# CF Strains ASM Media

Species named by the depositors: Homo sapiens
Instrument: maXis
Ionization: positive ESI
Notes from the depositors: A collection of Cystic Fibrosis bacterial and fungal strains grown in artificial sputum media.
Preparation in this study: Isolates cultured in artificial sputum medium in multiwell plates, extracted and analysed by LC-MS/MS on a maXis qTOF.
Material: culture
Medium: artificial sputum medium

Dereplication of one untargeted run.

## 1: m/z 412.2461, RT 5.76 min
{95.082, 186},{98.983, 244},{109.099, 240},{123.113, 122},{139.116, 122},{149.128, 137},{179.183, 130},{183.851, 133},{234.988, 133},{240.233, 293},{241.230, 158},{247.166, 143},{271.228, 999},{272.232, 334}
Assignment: LPE 13:0, C18H38NO7P, [M+H]+; lysophosphatidylethanolamine by its class-specific fragments.
Fragment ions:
271.228: C16H31O3+
240.233: C15H30NO+

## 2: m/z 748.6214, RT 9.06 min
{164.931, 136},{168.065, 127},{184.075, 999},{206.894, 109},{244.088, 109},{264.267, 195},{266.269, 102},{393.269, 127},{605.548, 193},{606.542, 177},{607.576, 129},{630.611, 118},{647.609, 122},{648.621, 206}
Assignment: [M+H]+ of PC O-34:0, C42H86NO7P (rule-based lipid annotation).
Fragment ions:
647.609: C39H84O4P+
605.548: C39H73O4+
264.267: C18H34N+
184.075: C12H10NO+
168.065: C8H10NO3+

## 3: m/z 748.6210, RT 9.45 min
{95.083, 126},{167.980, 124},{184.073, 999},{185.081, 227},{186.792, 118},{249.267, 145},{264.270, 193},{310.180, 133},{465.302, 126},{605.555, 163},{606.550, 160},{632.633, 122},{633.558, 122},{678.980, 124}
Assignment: [M+H]+ of PC O-34:0, C42H86NO7P (rule-based lipid annotation). Sum composition; the individual chains are not resolved.
Fragment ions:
633.558: C37H78O5P+
605.555: C39H73O4+
465.302: C23H46O7P+
264.270: C18H34N+
185.081: C9H13O4+
184.073: C5H15NO4P+

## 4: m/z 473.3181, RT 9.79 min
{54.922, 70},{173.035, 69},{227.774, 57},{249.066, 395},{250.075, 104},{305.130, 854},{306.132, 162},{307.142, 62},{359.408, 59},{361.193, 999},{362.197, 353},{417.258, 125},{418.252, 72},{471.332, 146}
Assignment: Ion C29H46O3P+, likely [M+H]+ of C29H45O3P; structure open. Class: Benzene and substituted derivatives. Confidence 0.90.
Fragment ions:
417.258: C25H38O3P+
361.193: C21H30O3P+
305.130: C17H22O3P+
249.066: C13H14O3P+
173.035: C7H10O3P+
Structure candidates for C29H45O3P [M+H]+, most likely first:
CC(C)(C)c1ccc(OP(C)(=O)Oc2ccc(C(C)(C)C)cc2C(C)(C)C)c(C(C)(C)C)c1 (0.25)
bis(2,4-ditert-butylphenyl) methyl phosphite, COP(Oc1ccc(C(C)(C)C)cc1C(C)(C)C)Oc1ccc(C(C)(C)C)cc1C(C)(C)C (0.14)
Cc1cc(C(C)(C)C)c(OP(O)Oc2ccc(C(C)(C)C)cc2C(C)(C)C)c(C(C)(C)C)c1 (0.11)
none of these (0.50)
